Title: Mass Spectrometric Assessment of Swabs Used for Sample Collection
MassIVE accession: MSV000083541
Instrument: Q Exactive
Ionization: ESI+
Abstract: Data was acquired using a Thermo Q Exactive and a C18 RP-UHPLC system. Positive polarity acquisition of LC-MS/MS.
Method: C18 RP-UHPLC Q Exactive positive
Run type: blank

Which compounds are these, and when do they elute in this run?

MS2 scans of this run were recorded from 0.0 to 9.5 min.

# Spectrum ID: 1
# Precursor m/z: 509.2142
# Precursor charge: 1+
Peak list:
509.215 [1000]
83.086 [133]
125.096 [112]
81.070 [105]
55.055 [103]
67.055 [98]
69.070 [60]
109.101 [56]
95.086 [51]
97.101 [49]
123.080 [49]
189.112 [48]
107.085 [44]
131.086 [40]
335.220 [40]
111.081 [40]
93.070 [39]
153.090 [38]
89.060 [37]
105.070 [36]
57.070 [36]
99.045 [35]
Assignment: Ion C27H34NaO8+; neutral C27H34O8, RDBE 11; structure open. Observed at 334 s.
Peak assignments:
55.055 = C4H7+
57.070 = C4H9+
67.055 = C5H7+
69.070 = C5H9+
81.070 = C6H9+
83.086 = C6H11+
93.070 = C7H9+
95.086 = C7H11+
97.101 = C7H13+
99.045 = C5H7O2+
105.070 = C8H9+
107.085 = C8H11+
109.101 = C8H13+
111.081 = C7H11O+
123.080 = C8H11O+
125.096 = C8H13O+
131.086 = C10H11+
153.090 = C9H13O2+
189.112 = C9H17O4+
509.215 = C27H34NaO8+ precursor

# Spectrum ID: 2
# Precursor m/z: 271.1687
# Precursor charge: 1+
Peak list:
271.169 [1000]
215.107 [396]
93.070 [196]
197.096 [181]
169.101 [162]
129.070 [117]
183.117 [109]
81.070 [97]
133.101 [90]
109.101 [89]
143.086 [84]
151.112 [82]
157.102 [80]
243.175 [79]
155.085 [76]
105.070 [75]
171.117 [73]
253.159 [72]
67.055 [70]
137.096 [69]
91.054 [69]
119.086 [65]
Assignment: Composition C18H23O2+; not identified further. Observed at 286 s.
Peak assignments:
67.055 = C5H7+
81.070 = C6H9+
91.054 = C7H7+
93.070 = C7H9+
105.070 = C8H9+
109.101 = C8H13+
119.086 = C9H11+
129.070 = C10H9+
133.101 = C10H13+
137.096 = C9H13O+
143.086 = C11H11+
151.112 = C10H15O+
155.085 = C12H11+
157.102 = C12H13+
169.101 = C13H13+
171.117 = C13H15+
183.117 = C14H15+
197.096 = C14H13O+
215.107 = C14H15O2+
243.175 = C17H23O+
253.159 = C18H21O+
271.169 = C18H23O2+ precursor

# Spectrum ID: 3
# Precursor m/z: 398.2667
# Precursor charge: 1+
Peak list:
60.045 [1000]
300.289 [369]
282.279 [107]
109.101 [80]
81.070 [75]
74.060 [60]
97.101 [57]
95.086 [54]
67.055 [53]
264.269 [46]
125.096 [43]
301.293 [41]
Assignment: C18H40NO6P, [M+H]+: SPBP 18:0;O3 or an isomer (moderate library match). Belongs to sphingoid base phosphate. Observed at 331 s.
Peak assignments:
60.045 = C2H6NO+
74.060 = C3H8NO+
300.289 = C18H38NO2+

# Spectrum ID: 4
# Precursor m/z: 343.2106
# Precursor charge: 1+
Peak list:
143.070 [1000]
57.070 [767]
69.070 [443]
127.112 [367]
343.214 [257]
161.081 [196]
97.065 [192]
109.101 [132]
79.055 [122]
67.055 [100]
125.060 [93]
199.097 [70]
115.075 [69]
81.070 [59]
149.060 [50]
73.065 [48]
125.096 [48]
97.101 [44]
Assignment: Composition C18H31O6+; not identified further. Observed at 326 s.
Peak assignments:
57.070 = C4H9+
67.055 = C5H7+
69.070 = C5H9+
73.065 = C4H9O+
79.055 = C6H7+
81.070 = C6H9+
97.065 = C6H9O+
97.101 = C7H13+
109.101 = C8H13+
115.075 = C6H11O2+
125.060 = C7H9O2+
125.096 = C8H13O+
127.112 = C8H15O+
143.070 = C7H11O3+
149.060 = C9H9O2+
161.081 = C7H13O4+
199.097 = C10H15O4+
343.214 = C18H31O6+ precursor

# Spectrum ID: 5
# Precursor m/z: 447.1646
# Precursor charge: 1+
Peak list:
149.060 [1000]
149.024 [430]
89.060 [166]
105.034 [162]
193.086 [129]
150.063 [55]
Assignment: Ion formula probably C23H27O9+. Observed at 293 s.
Peak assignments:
89.060 = C4H9O2+
105.034 = C7H5O+
149.024 = C8H5O3+
149.060 = C9H9O2+
193.086 = C11H13O3+

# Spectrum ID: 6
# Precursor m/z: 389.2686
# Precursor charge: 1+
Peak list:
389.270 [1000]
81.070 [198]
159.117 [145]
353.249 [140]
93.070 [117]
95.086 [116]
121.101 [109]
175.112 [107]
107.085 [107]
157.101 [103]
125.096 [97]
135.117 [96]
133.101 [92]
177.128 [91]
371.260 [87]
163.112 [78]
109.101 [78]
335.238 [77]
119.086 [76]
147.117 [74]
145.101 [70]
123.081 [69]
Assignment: Composition C24H37O4+; not identified further. Likely class: Steroids and steroid derivatives. Observed at 307 s.
Peak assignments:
81.070 = C6H9+
93.070 = C7H9+
95.086 = C7H11+
107.085 = C8H11+
109.101 = C8H13+
119.086 = C9H11+
121.101 = C9H13+
123.081 = C8H11O+
125.096 = C8H13O+
133.101 = C10H13+
135.117 = C10H15+
145.101 = C11H13+
147.117 = C11H15+
157.101 = C12H13+
159.117 = C12H15+
163.112 = C11H15O+
175.112 = C12H15O+
177.128 = C12H17O+
335.238 = C24H31O+
353.249 = C24H33O2+
389.270 = C24H37O4+ precursor

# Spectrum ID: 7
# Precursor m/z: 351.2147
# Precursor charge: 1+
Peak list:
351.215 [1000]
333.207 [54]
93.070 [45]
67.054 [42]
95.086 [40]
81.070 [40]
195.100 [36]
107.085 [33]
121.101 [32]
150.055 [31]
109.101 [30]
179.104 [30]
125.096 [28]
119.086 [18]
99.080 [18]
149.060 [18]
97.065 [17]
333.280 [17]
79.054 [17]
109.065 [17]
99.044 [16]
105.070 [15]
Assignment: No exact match. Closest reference: FA 18:3;O2 ([M+H-H2O]+ 293.2111), shifted by +58.0055 (+C2H2O2). Ion formula C20H31O5+. The formula is firmer than the structure. Observed at 290 s.
Peak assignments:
67.054 = C5H7+
79.054 = C6H7+
81.070 = C6H9+
93.070 = C7H9+
95.086 = C7H11+
97.065 = C6H9O+
105.070 = C8H9+
107.085 = C8H11+
109.065 = C7H9O+
109.101 = C8H13+
119.086 = C9H11+
121.101 = C9H13+
125.096 = C8H13O+
149.060 = C9H9O2+
333.207 = C20H29O4+
351.215 = C20H31O5+ precursor

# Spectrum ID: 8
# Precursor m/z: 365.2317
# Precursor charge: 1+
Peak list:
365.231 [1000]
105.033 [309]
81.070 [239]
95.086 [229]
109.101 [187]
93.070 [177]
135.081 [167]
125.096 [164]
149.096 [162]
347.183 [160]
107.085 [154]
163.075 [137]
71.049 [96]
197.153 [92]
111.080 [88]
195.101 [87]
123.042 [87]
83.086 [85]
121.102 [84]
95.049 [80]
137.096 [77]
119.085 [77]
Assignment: Composition C21H33O5+; not identified further. Observed at 294 s.
Peak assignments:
71.049 = C4H7O+
81.070 = C6H9+
83.086 = C6H11+
93.070 = C7H9+
95.049 = C6H7O+
95.086 = C7H11+
105.033 = C7H5O+
107.085 = C8H11+
109.101 = C8H13+
111.080 = C7H11O+
119.085 = C9H11+
121.102 = C9H13+
125.096 = C8H13O+
135.081 = C9H11O+
137.096 = C9H13O+
149.096 = C10H13O+
163.075 = C10H11O2+
195.101 = C11H15O3+
197.153 = C12H21O2+
365.231 = C21H33O5+ precursor

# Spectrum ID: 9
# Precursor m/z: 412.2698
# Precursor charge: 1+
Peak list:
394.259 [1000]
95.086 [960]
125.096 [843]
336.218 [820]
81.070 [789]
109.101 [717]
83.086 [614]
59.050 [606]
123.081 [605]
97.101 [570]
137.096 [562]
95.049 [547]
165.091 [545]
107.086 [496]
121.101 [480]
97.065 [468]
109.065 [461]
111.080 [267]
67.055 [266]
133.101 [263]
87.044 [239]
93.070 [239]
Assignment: Ion formula probably C22H38NO6+. Observed at 272 s.
Peak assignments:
59.050 = C3H7O+
67.055 = C5H7+
81.070 = C6H9+
83.086 = C6H11+
87.044 = C4H7O2+
93.070 = C7H9+
95.049 = C6H7O+
95.086 = C7H11+
97.065 = C6H9O+
97.101 = C7H13+
107.086 = C8H11+
109.065 = C7H9O+
109.101 = C8H13+
111.080 = C7H11O+
121.101 = C9H13+
123.081 = C8H11O+
125.096 = C8H13O+
133.101 = C10H13+
137.096 = C9H13O+
165.091 = C10H13O2+
336.218 = C19H30NO4+
394.259 = C22H36NO5+

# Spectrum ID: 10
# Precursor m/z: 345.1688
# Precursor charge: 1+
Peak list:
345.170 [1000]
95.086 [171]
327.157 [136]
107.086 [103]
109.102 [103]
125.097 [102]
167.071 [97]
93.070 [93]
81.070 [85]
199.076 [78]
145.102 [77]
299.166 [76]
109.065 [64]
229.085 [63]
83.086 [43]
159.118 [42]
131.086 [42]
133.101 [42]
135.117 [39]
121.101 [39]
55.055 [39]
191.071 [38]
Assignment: Composition C20H25O5+; not identified further. Observed at 285 s.
Peak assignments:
55.055 = C4H7+
81.070 = C6H9+
83.086 = C6H11+
93.070 = C7H9+
95.086 = C7H11+
107.086 = C8H11+
109.065 = C7H9O+
109.102 = C8H13+
121.101 = C9H13+
125.097 = C8H13O+
131.086 = C10H11+
133.101 = C10H13+
135.117 = C10H15+
145.102 = C11H13+
159.118 = C12H15+
167.071 = C9H11O3+
191.071 = C11H11O3+
199.076 = C13H11O2+
229.085 = C14H13O3+
345.170 = C20H25O5+ precursor

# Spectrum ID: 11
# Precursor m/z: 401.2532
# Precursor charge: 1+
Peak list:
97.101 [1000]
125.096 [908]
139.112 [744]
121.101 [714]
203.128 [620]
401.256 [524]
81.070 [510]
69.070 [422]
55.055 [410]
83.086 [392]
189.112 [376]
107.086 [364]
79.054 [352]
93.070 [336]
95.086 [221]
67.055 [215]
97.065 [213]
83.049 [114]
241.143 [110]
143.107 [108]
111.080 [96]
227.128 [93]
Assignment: Formula C21H36O7, ion [M+H]+. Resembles Bonactin (CCC(O)CC1CCC(C(C)C(=O)OC(C)CC2CCC(C(C)C(=O)O)O2)O1) but not peak for peak; possibly an isomer. Observed at 281 s.
Peak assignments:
55.055 = C4H7+
67.055 = C5H7+
69.070 = C5H9+
79.054 = C6H7+
81.070 = C6H9+
83.049 = C5H7O+
83.086 = C6H11+
93.070 = C7H9+
95.086 = C7H11+
97.065 = C6H9O+
97.101 = C7H13+
107.086 = C8H11+
111.080 = C7H11O+
121.101 = C9H13+
125.096 = C8H13O+
139.112 = C9H15O+
143.107 = C8H15O2+
401.256 = C21H37O7+ precursor

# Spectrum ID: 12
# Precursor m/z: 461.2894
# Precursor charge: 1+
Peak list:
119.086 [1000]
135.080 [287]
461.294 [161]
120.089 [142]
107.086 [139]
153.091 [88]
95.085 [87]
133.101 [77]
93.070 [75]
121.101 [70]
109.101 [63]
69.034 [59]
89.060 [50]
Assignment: Composition C27H41O6+; not identified further. Observed at 333 s.
Peak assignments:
69.034 = C4H5O+
93.070 = C7H9+
95.085 = C7H11+
107.086 = C8H11+
109.101 = C8H13+
119.086 = C9H11+
121.101 = C9H13+
133.101 = C10H13+
135.080 = C9H11O+
153.091 = C9H13O2+
461.294 = C27H41O6+ precursor

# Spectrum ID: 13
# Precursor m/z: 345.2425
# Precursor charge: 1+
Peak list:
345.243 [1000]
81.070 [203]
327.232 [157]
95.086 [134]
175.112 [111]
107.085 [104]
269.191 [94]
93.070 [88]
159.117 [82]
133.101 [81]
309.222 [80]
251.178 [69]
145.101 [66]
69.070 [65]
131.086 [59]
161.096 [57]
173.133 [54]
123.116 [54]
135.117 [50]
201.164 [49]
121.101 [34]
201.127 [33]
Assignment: Composition C22H33O3+; not identified further. Likely class: Steroids and steroid derivatives. Observed at 315 s.
Peak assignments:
69.070 = C5H9+
81.070 = C6H9+
93.070 = C7H9+
95.086 = C7H11+
107.085 = C8H11+
121.101 = C9H13+
123.116 = C9H15+
131.086 = C10H11+
133.101 = C10H13+
135.117 = C10H15+
145.101 = C11H13+
159.117 = C12H15+
161.096 = C11H13O+
173.133 = C13H17+
175.112 = C12H15O+
201.127 = C14H17O+
201.164 = C15H21+
251.178 = C19H23+
269.191 = C19H25O+
309.222 = C22H29O+
327.232 = C22H31O2+
345.243 = C22H33O3+ precursor
Chance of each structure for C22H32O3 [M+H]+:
8% CC(C=O)C1CCC2C3C(=O)C=C4CC(O)CCC4(C)C3CCC12C (in silico)
3% CC(C=O)C1CCC2C3=CC=C4CC(O)(O)CCC4(C)C3CCC21C
3% CC(C=O)C1CCC2C3=CC=C4CCCC(O)(O)C4(C)C3CCC21C
86% other

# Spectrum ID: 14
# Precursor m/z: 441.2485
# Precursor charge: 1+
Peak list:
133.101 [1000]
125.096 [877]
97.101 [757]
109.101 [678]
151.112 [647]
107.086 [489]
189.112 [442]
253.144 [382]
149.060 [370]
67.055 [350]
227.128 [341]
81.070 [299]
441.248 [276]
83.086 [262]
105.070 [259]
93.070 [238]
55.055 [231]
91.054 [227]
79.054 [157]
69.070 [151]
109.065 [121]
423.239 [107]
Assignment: Precursor ion composition C23H37O8+; no structure assigned. Observed at 302 s.
Peak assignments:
55.055 = C4H7+
67.055 = C5H7+
69.070 = C5H9+
79.054 = C6H7+
81.070 = C6H9+
83.086 = C6H11+
91.054 = C7H7+
93.070 = C7H9+
97.101 = C7H13+
105.070 = C8H9+
107.086 = C8H11+
109.065 = C7H9O+
109.101 = C8H13+
125.096 = C8H13O+
133.101 = C10H13+
149.060 = C9H9O2+
151.112 = C10H15O+
189.112 = C9H17O4+
227.128 = C12H19O4+
253.144 = C14H21O4+
423.239 = C23H35O7+
441.248 = C23H37O8+ precursor

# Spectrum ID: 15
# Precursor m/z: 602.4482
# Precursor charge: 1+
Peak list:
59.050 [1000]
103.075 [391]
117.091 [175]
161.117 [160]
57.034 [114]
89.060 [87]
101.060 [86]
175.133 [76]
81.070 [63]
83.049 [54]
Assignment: Likely formula C29H60O11 ([M+NH4]+, ion C29H64NO11+). Likely class: Organooxygen compounds. Observed at 295 s.
Peak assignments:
57.034 = C3H5O+
59.050 = C3H7O+
81.070 = C6H9+
83.049 = C5H7O+
89.060 = C4H9O2+
101.060 = C5H9O2+
103.075 = C5H11O2+
117.091 = C6H13O2+
161.117 = C8H17O3+
175.133 = C9H19O3+
Chance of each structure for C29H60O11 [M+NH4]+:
9% CC(O)COC(C)COC(C)COC(C)COC(C)COC(C)COC(C)COC(C)COC(C)COCCO (in silico)
4% CCOCC(O)COC(C)COC(C)COC(C)COC(C)COC(C)COC(C)COC(C)COC(C)CO
87% other

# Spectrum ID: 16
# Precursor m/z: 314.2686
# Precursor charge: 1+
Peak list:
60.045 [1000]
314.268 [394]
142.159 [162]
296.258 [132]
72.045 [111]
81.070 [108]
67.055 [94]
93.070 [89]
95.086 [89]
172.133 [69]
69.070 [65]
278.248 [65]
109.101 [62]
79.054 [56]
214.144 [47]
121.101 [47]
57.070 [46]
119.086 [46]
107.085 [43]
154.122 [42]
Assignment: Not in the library, but it fragments like 3-hydroxyhexadecanoyl glycine (CCCCCCCCCCCCCC(O)CC(=O)NCC(=O)O) offset by -15.9949 = -O. That gives C18H35NO3 ([M+H]+). The formula is firmer than the structure. Observed at 275 s.
Peak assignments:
57.070 = C4H9+
60.045 = C2H6NO+
67.055 = C5H7+
69.070 = C5H9+
79.054 = C6H7+
81.070 = C6H9+
93.070 = C7H9+
95.086 = C7H11+
107.085 = C8H11+
109.101 = C8H13+
121.101 = C9H13+
296.258 = C18H34NO2+
314.268 = C18H36NO3+ precursor

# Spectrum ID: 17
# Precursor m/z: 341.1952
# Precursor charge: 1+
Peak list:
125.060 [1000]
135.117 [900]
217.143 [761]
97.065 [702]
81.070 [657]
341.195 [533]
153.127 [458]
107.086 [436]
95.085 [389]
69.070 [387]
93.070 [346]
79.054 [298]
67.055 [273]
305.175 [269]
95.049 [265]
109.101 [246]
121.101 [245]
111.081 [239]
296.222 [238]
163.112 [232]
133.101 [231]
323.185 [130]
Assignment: Likely formula C18H28O6 ([M+H]+, ion C18H29O6+). Observed at 274 s.
Peak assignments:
67.055 = C5H7+
69.070 = C5H9+
79.054 = C6H7+
81.070 = C6H9+
93.070 = C7H9+
95.049 = C6H7O+
95.085 = C7H11+
97.065 = C6H9O+
107.086 = C8H11+
109.101 = C8H13+
111.081 = C7H11O+
121.101 = C9H13+
125.060 = C7H9O2+
133.101 = C10H13+
135.117 = C10H15+
153.127 = C10H17O+
163.112 = C11H15O+
217.143 = C11H21O4+
305.175 = C18H25O4+
323.185 = C18H27O5+
341.195 = C18H29O6+ precursor

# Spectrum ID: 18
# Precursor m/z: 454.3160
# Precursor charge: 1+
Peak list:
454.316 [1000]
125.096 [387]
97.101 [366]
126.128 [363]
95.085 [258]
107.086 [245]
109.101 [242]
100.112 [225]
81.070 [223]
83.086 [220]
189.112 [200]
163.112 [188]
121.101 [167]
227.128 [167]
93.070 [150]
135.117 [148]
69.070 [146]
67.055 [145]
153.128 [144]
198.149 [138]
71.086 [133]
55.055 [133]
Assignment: Ion formula probably C25H44NO6+. Observed at 338 s.
Peak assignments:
55.055 = C4H7+
67.055 = C5H7+
69.070 = C5H9+
71.086 = C5H11+
81.070 = C6H9+
83.086 = C6H11+
93.070 = C7H9+
95.085 = C7H11+
97.101 = C7H13+
100.112 = C6H14N+
107.086 = C8H11+
109.101 = C8H13+
121.101 = C9H13+
125.096 = C8H13O+
126.128 = C8H16N+
135.117 = C10H15+
153.128 = C10H17O+
163.112 = C11H15O+
189.112 = C9H17O4+
198.149 = C11H20NO2+
227.128 = C12H19O4+
454.316 = C25H44NO6+ precursor

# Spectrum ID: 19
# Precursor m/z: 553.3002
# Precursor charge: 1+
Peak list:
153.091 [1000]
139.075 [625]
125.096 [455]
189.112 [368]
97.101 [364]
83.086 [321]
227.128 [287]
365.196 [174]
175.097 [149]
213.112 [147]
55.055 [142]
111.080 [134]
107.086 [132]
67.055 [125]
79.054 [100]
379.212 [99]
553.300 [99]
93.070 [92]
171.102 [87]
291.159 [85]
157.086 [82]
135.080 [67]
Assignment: Ion formula probably C29H45O10+. This ion alone may not settle the call. Observed at 323 s.
Peak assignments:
55.055 = C4H7+
67.055 = C5H7+
79.054 = C6H7+
83.086 = C6H11+
93.070 = C7H9+
97.101 = C7H13+
107.086 = C8H11+
111.080 = C7H11O+
125.096 = C8H13O+
135.080 = C9H11O+
139.075 = C8H11O2+
153.091 = C9H13O2+
157.086 = C8H13O3+
171.102 = C9H15O3+
175.097 = C8H15O4+
189.112 = C9H17O4+
213.112 = C11H17O4+
227.128 = C12H19O4+
291.159 = C17H23O4+
365.196 = C20H29O6+
379.212 = C21H31O6+
553.300 = C29H45O10+ precursor

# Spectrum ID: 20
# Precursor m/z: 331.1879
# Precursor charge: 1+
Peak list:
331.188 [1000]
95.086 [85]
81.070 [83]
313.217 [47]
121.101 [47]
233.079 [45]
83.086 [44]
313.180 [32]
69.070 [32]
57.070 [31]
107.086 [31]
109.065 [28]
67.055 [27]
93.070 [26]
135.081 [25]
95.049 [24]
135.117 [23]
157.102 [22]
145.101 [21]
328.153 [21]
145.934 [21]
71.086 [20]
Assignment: Likely formula C18H28O4 ([M+Na]+, ion C18H28NaO4+). Observed at 339 s.
Peak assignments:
57.070 = C4H9+
67.055 = C5H7+
69.070 = C5H9+
71.086 = C5H11+
81.070 = C6H9+
83.086 = C6H11+
93.070 = C7H9+
95.049 = C6H7O+
95.086 = C7H11+
107.086 = C8H11+
109.065 = C7H9O+
121.101 = C9H13+
135.081 = C9H11O+
135.117 = C10H15+
145.101 = C11H13+
233.079 = C11H14NaO4+
331.188 = C18H28NaO4+ precursor
Chance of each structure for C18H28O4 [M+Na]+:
14% 8-hydroxy-14-pentyl-1-oxacyclotetradec-5-yne-2,10-dione, CCCCCC1CCCC(=O)CC(O)CC#CCCC(=O)O1
6% CCCCCC(O)C=CC1C(=O)C=CC1CCCCC(=O)O
80% other
